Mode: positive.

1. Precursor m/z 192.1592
192.1596 | 100.0% C9H22NO3+ precursor / 174.1482 | 31.7% C9H20NO2+ (H2O lost) / 98.0965 | 13.7% C6H12N+ (C3H10O3 lost) / 156.1411 | 6.7% / 70.0659 | 4.2% / 58.0700 | 4.1% / 114.0883 | 2.9% / 79.0544 | 2.4% / 138.1280 | 2.4% C9H16N+ (3 H2O lost) / 55.0594 | 2.0% / 131.0848 | 1.5% / 119.0890 | 0.7%
Assignment: C9H21NO3, [M+H]+: Triisopropanolamine or an isomer (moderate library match). CC(O)CN(CC(C)O)CC(C)O. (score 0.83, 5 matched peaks). RT 27 s.

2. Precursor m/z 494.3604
494.3607 | 100.0% C25H53NO6P+ precursor / 322.3462 | 27.5% C22H44N+ / 340.3553 | 12.2% / 476.3524 | 12.0% C25H51NO5P+ (H2O lost) / 100.1143 | 3.4% / 420.3172 | 2.9% / 492.8011 | 1.1% / 102.1295 | 1.0% / 155.0099 | 1.0%
Assignment: [M+H]+ of LPE O-20:1, C25H52NO6P. RT 227 s.

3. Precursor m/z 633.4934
633.4919 | 100.0% C34H70N2O6P+ precursor / 184.0732 | 42.6% C5H15NO4P+ / 616.1713 | 4.9% / 597.4316 | 3.8% / 335.1965 | 3.6% / 534.2663 | 3.6% / 573.4242 | 3.2% / 100.1136 | 2.7% / 616.3875 | 2.2% / 59.0645 | 2.1% / 243.1870 | 1.7% / 511.1616 | 1.5% / 242.1470 | 1.4% / 573.3000 | 1.1% / 573.4058 | 1.1% / 534.2924 | 1.0% / 404.2004 | 0.9%
Assignment: Level 3: SM 29:1;O2 | C34H69N2O6P | [M+H]+. Only the total of carbons and double bonds is known. RT 236 s.

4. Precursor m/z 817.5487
817.5378 | 100.0% / 219.1742 | 32.8% C15H23O+ / 759.5551 | 12.3% C47H73N3O5+• / 744.4534 | 8.1% / 179.1068 | 6.0% C11H15O2+ / 184.0720 | 4.1% C7H10N3O3+ / 519.2789 | 3.0% C26H39N4O7+ / 632.3311 | 3.0% C36H46N3O7+ / 759.5854 | 3.0% / 688.4266 | 2.7% / 758.5885 | 1.8% / 703.5640 | 1.7% / 688.3817 | 1.6% / 744.4874 | 1.5% C46H66NO7+ (C2H7N3 lost) / 235.1698 | 1.4% C15H23O2+ / 518.2649 | 1.3% / 758.5629 | 1.2% / 698.4112 | 1.1%
Assignment: The ion is C48H73N4O7+. Likely class: Benzene and substituted derivatives. RT 345 s.
Possible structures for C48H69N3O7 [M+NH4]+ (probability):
  CC(C)(C)c1cc(Cn2c(=O)n(Cc3cc(C(C)(C)C)c(O)c(C(C)(C)C)c3)c(=O)n(Cc3cc(C(C)(C)C)c(O)c(C(C)(C)CO)c3)c2=O)cc(C(C)(C)C)c1O (in silico), p=0.08
  CC(C)(C)c1cc(Cn2c(=O)n(Cc3cc(C(C)(C)C)c(O)c(C(C)(C)C)c3)c(=O)n(Cc3cc(C(C)(C)C)c(O)c(C(C)(C)C)c3O)c2=O)cc(C(C)(C)C)c1O (in silico), p=0.06
  other, p=0.86

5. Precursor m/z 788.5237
603.5355 | 100.0% C39H71O4+ / 647.5023 | 89.6% / 184.0731 | 16.6% C5H15NO4P+ / 730.5886 | 7.2% / 361.2752 | 7.1% C23H37O3+ / 599.4963 | 6.2% / 728.5259 | 5.2% / 730.5399 | 5.0% / 502.3268 | 4.2% C26H49NO6P+ / 729.5058 | 4.0% / 605.5143 | 3.9% / 778.5358 | 3.3% / 782.5735 | 3.1% / 478.3318 | 3.1% / 601.6084 | 2.5% / 745.0101 | 2.4% / 500.3178 | 2.3% / 729.4824 | 2.3%
Assignment: The ion is C45H75NO8P+. Likely class: Glycerophospholipids. RT 354 s.

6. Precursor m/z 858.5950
858.5972 | 100.0% C50H85NO8P+ precursor / 759.5731 | 26.6% / 184.0726 | 17.7% C5H15NO4P+ / 758.5663 | 11.7% / 673.4615 | 5.1% C40H66O6P+ / 185.0765 | 1.2% / 633.4320 | 0.8% / 702.4803 | 0.8% / 672.4508 | 0.8% / 800.5751 | 0.7% / 578.3875 | 0.7% / 771.5978 | 0.6% / 592.3970 | 0.5%
Assignment: Level 3: PC 42:8 | C50H84NO8P | [M+H]+. RT 367 s.

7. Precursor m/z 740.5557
740.5541 | 100.0% C42H79NO7P+ precursor / 599.5027 | 21.6% C39H67O4+ / 184.0733 | 18.0% C5H15NO4P+ / 681.5004 | 1.6% / 557.5056 | 1.3% / 500.3121 | 0.8% / 556.4962 | 0.7% / 124.9990 | 0.7% / 723.4199 | 0.5% / 313.2785 | 0.5%
Assignment: ether phosphatidylcholine; PC O-34:4; C42H78NO7P; [M+H]+. RT 370 s.

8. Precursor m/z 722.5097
722.5121 | 100.0% C41H73NO7P+ precursor / 359.2570 | 27.5% C23H35O3+ / 364.2608 | 14.0% C18H39NO4P+ / 581.4937 | 9.8% C39H65O3+ / 184.0734 | 3.9% C5H15NO4P+ / 482.2651 | 2.3% C25H41NO6P+ / 279.2682 | 1.5% C19H35O+ / 361.2716 | 1.5% / 266.2831 | 1.4% C18H36N+ / 362.2478 | 1.2% / 704.4961 | 1.2% / 438.2960 | 1.0% / 185.0774 | 0.9% / 186.0775 | 0.8% / 201.1621 | 0.7% / 131.0867 | 0.7% / 267.2080 | 0.7%
Assignment: The ion is C41H73NO7P+. Likely class: Glycerophospholipids. RT 377 s.

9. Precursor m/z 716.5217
575.5015 | 100.0% C37H67O4+ / 184.0726 | 11.7% C5H15NO4P+
Assignment: The ion is C39H75NO8P+. Likely class: Glycerophospholipids. RT 382 s.

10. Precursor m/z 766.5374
184.0731 | 100.0% C5H15NO4P+ / 625.5188 | 47.3% C41H69O4+ / 526.3293 | 8.9% C28H49NO6P+ / 764.1194 | 5.3% / 125.0002 | 4.6% C2H6O4P+ / 339.2898 | 4.4% C21H39O3+ / 480.3441 | 3.9%
Assignment: The ion is C43H77NO8P+. Likely class: Glycerophospholipids. RT 387 s.

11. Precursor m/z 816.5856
816.5900 | 100.0% C48H83NO7P+ precursor / 184.0733 | 17.9% C5H15NO4P+ / 758.5685 | 12.3% / 631.5672 | 4.2% C41H75O4+ / 550.3301 | 0.8% C30H49NO6P+
Assignment: C48H83NO7P+; most likely C48H82NO7P as [M+H]+. No structure assigned. Likely class: Glycerophospholipids. RT 391 s.

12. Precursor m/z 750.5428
750.5430 | 100.0% C43H77NO7P+ precursor / 361.2740 | 41.6% C23H37O3+ / 390.2772 | 28.6% / 609.5233 | 19.3% / 387.2896 | 5.0% C25H39O3+ / 484.2831 | 4.0% C25H43NO6P+ / 184.0732 | 2.6% C5H15NO4P+ / 732.5308 | 2.3% C43H75NO6P+ (H2O lost) / 364.2625 | 2.0% / 203.1794 | 1.9% C15H23+ / 292.3002 | 1.8% C20H38N+ / 269.2268 | 1.5% / 464.3115 | 1.3% / 305.2838 | 1.1%
Assignment: The ion is C43H77NO7P+. Likely class: Glycerophospholipids. RT 405 s.

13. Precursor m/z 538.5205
520.5083 | 100.0% C34H66NO2+ (H2O lost) / 264.2689 | 48.1% C18H34N+ / 236.2354 | 21.4% / 538.5198 | 14.6% C34H68NO3+ precursor / 282.2780 | 9.3% C18H36NO+ / 502.5052 | 5.3% / 224.2369 | 4.2% C15H30N+ / 252.2689 | 3.2% / 281.0442 | 3.1% / 521.1418 | 3.1% / 283.0426 | 2.7% / 417.0296 | 2.4%
Assignment: [M+H]+ of Cer 34:1;O2, C34H67NO3 (rule-based lipid annotation). RT 409 s.

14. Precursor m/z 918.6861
918.6833 | 100.0% C50H96NO13+ precursor / 900.6771 | 85.3% C50H94NO12+ (H2O lost) / 576.5712 | 75.1% C38H74NO2+ / 594.5863 | 12.3% C38H76NO3+ / 558.5552 | 11.3% / 836.6052 | 7.9% C44H86NO13+ (C6H10 lost) / 264.2719 | 7.9% / 858.6002 | 7.3% / 236.2396 | 4.5% / 546.5612 | 3.5% C37H72NO+ / 819.6144 | 2.1%
Assignment: C50H96NO13+; most likely C50H95NO13 as [M+H]+. No structure assigned. Likely class: Sphingolipids. RT 424 s.

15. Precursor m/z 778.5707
778.5774 | 100.0% C45H81NO7P+ precursor / 361.2723 | 12.4% C23H37O3+ / 387.2888 | 12.1% C25H39O3+ / 637.5546 | 9.8% / 418.3068 | 8.2% C22H45NO4P+ / 392.2906 | 4.9% C20H43NO4P+ / 184.0732 | 2.0% C5H15NO4P+ / 484.2800 | 1.1% C25H43NO6P+ / 760.5676 | 0.9% C45H79NO6P+ (H2O lost) / 510.2982 | 0.7% C27H45NO6P+ / 720.5931 | 0.6% / 389.3039 | 0.6% C25H41O3+ / 203.1797 | 0.5% C15H23+
Assignment: The ion is C45H81NO7P+. Likely class: Glycerophospholipids. RT 441 s.

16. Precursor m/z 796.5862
655.5617 | 100.0% / 184.0727 | 80.3% C5H15NO4P+ / 737.5613 | 39.3% / 613.5723 | 17.5% / 369.3347 | 8.2% C23H45O3+ / 736.5035 | 6.3% / 612.5669 | 3.9%
Assignment: The ion is C45H83NO8P+. Likely class: Glycerophospholipids. RT 451 s.

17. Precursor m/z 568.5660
568.5641 | 100.0% C36H74NO3+ precursor / 550.5550 | 81.0% C36H72NO2+ (H2O lost) / 284.2958 | 17.5% C18H38NO+ / 266.2856 | 5.3% C18H36N+ / 532.5469 | 5.1% C36H70NO+ (2 H2O lost) / 302.3035 | 2.7% / 369.3554 | 2.2% / 226.2644 | 1.7%
Assignment: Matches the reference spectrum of Cer 36:0;O2: C36H73NO3, ion [M+H]+. (ceramide). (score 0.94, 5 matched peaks). RT 456 s.

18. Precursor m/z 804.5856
804.5875 | 100.0% C47H83NO7P+ precursor / 385.2720 | 30.0% / 420.3214 | 16.1% C26H44O4+• / 663.5682 | 7.8% / 184.0735 | 2.1% C5H15NO4P+ / 786.5638 | 1.7% / 508.2718 | 1.6% / 508.2937 | 1.0% / 335.3312 | 1.0% / 788.6761 | 0.9% / 322.3551 | 0.9% / 795.6724 | 0.8% / 621.4791 | 0.7% / 745.4744 | 0.6%
Assignment: The ion is C47H83NO7P+. Likely class: Glycerophospholipids. RT 461 s.

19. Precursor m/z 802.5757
184.0734 | 100.0% C5H15NO4P+ / 802.5649 | 44.6% / 185.0766 | 14.6% / 759.5286 | 13.0% C45H76O7P+ (C2H5N lost) / 661.5443 | 3.1% / 784.6870 | 2.5% / 124.9987 | 2.3%
Assignment: Formula only (level 4): ion C47H81NO7P+; adduct uncertain. RT 467 s.

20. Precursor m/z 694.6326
579.5338 | 100.0% C37H71O4+ / 694.6317 | 41.9% C43H84NO5+ precursor / 577.5728 | 17.4% C42H73+ / 100.1132 | 12.2% C6H14N+ / 595.5846 | 6.1% C42H75O+ (CH9NO4 lost) / 236.2365 | 2.9% / 576.5703 | 2.9%
Assignment: Tentative composition C43H84NO5+. RT 477 s.

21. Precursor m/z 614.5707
579.5329 | 100.0% C37H71O4+ (H2O + NH3 lost) / 341.3048 | 16.9% C21H41O3+ / 614.5686 | 15.3% C37H76NO5+ precursor / 313.2755 | 14.2% C19H37O3+ / 327.2899 | 6.3% C20H39O3+ / 100.1119 | 6.0% / 597.5416 | 4.6%
Assignment: The ion is C37H76NO5+. Likely class: Glycerolipids. RT 502 s.

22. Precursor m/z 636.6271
618.6176 | 100.0% C41H80NO2+ (H2O lost) / 278.2845 | 38.5% C19H36N+ / 636.6274 | 27.7% C41H82NO3+ precursor / 600.6064 | 11.5% C41H78NO+ (2 H2O lost) / 296.2940 | 6.9% C19H38NO+ / 264.2686 | 6.4% C18H34N+ / 266.2834 | 4.1% C18H36N+ / 588.6091 | 2.5%
Assignment: The ion is C41H82NO3+. Likely class: Sphingolipids. RT 513 s.

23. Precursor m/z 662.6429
644.6324 | 100.0% C43H82NO2+ (H2O lost) / 278.2843 | 39.9% C19H36N+ / 662.6441 | 28.6% C43H84NO3+ precursor / 626.6215 | 11.1% C43H80NO+ (2 H2O lost) / 296.2948 | 6.5% C19H38NO+ / 266.2845 | 3.5% / 614.6223 | 2.6%
Assignment: The ion is C43H84NO3+. Likely class: Sphingolipids. RT 513 s.

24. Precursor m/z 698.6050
369.3515 | 100.0% C27H45+ / 698.6055 | 67.3% C45H80NO4+ precursor / 370.3551 | 22.1% / 371.3592 | 14.5% / 663.5712 | 7.8% C45H75O3+ (H2O + NH3 lost) / 681.5759 | 6.9% / 645.5584 | 4.4% C45H73O2+ (2 H2O + NH3 lost) / 312.2259 | 2.8% / 294.2157 | 2.7% / 295.2250 | 2.5% / 161.1333 | 2.5% / 147.1167 | 2.1% / 563.4888 | 2.1% / 293.2141 | 2.0%
Assignment: C45H80NO4+; most likely C45H76O4 as [M+NH4]+. No structure assigned. Likely class: Steroids and steroid derivatives. RT 522 s.

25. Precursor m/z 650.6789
650.6806 | 100.0% C43H88NO2+ precursor / 632.6690 | 31.1% C43H86NO+ (H2O lost) / 282.3137 | 13.6% / 368.3875 | 5.8% C24H50NO+ / 264.2692 | 5.5% C18H34N+ / 632.6226 | 3.6% / 563.4061 | 3.6% / 282.2827 | 3.1% / 296.3323 | 2.9% C20H42N+ / 300.3298 | 2.8% / 268.3016 | 2.7% C18H38N+ / 633.6647 | 1.5% / 354.3734 | 1.0% / 286.3148 | 0.9% / 88.1117 | 0.8%
Assignment: C43H88NO2+; most likely C43H87NO2 as [M+H]+. No structure assigned. Likely class: Sphingolipids. RT 563 s.
Possible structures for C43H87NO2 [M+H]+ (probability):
  CCCCCCCCCCCCCCCCCCCCCCCC(=O)NC(CC)C(O)CCCCCCCCCCCCCCC (in silico), p=0.08
  CCCCCCCCCCCCCCCCCCCCCCCC(=O)NC(C)C(O)CCCCCCCCCCCCCCCC (in silico), p=0.07
  other, p=0.85

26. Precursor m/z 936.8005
625.5168 | 100.0% C41H69O4+ / 919.7388 | 26.6% / 615.4957 | 12.3% C39H67O5+ / 339.2880 | 9.2% C21H39O3+ / 623.5002 | 5.0% C41H67O4+ / 88.1135 | 4.6% / 627.5360 | 4.6% C41H71O4+ / 100.1128 | 3.9% / 88.0767 | 2.8% / 601.5162 | 2.7% / 613.4841 | 2.4% / 637.4775 | 2.2% / 649.5205 | 2.1%
Assignment: Level 3: TG 57:7 | C60H102O6 | [M+NH4]+. RT 582 s.

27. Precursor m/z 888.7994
577.5168 | 100.0% C37H69O4+ / 88.1130 | 76.1% / 575.5022 | 67.4% C37H67O4+ / 601.5174 | 64.1% C39H69O4+ / 871.7278 | 35.0% / 88.0769 | 28.0% / 603.5327 | 18.0% C39H71O4+ / 615.4946 | 7.6% / 589.4851 | 7.0% C37H65O5+ / 573.4802 | 5.6% / 885.9459 | 3.9%
Assignment: The ion is C56H106NO6+. Likely class: Glycerolipids. RT 591 s.

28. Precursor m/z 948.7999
948.7992 | 100.0% C61H106NO6+ precursor / 603.5330 | 21.9% C39H71O4+ / 627.5326 | 16.1% C41H71O4+ / 931.7730 | 6.7% C61H103O6+ (NH3 lost) / 647.5010 | 6.1% C43H67O4+ / 649.5111 | 4.9% C42H67NO4+• / 651.5315 | 4.5% C43H71O4+ / 341.3032 | 3.2% / 625.5180 | 1.8% C41H69O4+ / 116.1438 | 1.5% / 601.5177 | 1.3% C39H69O4+ / 311.2370 | 1.3% C22H31O+ / 287.2373 | 1.2% C20H31O+ / 269.2253 | 1.2% C20H29+ / 203.1797 | 1.1% C15H23+ / 339.2909 | 0.9% C21H39O3+ / 293.2275 | 0.8% / 913.7581 | 0.7%
Assignment: The ion is C61H106NO6+. Likely class: Glycerolipids. RT 618 s.

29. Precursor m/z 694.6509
369.3516 | 100.0% C27H45+ / 579.5334 | 88.7% / 694.6461 | 42.5% C47H84NO2+ precursor / 161.1331 | 2.1%
Assignment: CE 20:2, C47H80O2, [M+NH4]+; cholesteryl ester by its class-specific fragments. RT 659 s.

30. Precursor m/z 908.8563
908.8605 | 100.0% C57H114NO6+ precursor / 607.5633 | 35.1% C39H75O4+ / 635.5948 | 18.8% C41H79O4+ / 579.5339 | 7.5% C37H71O4+ / 551.5027 | 5.3% C35H67O4+ / 663.6261 | 4.9% C43H83O4+ / 523.4718 | 4.2% C33H63O4+ / 609.5653 | 1.5% / 649.6036 | 1.1% / 606.5498 | 0.8%
Assignment: Tentative composition C57H114NO6+. RT 674 s.

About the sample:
Source: Homo sapiens
Material: plasma
Treatment: peak exercise
Clinical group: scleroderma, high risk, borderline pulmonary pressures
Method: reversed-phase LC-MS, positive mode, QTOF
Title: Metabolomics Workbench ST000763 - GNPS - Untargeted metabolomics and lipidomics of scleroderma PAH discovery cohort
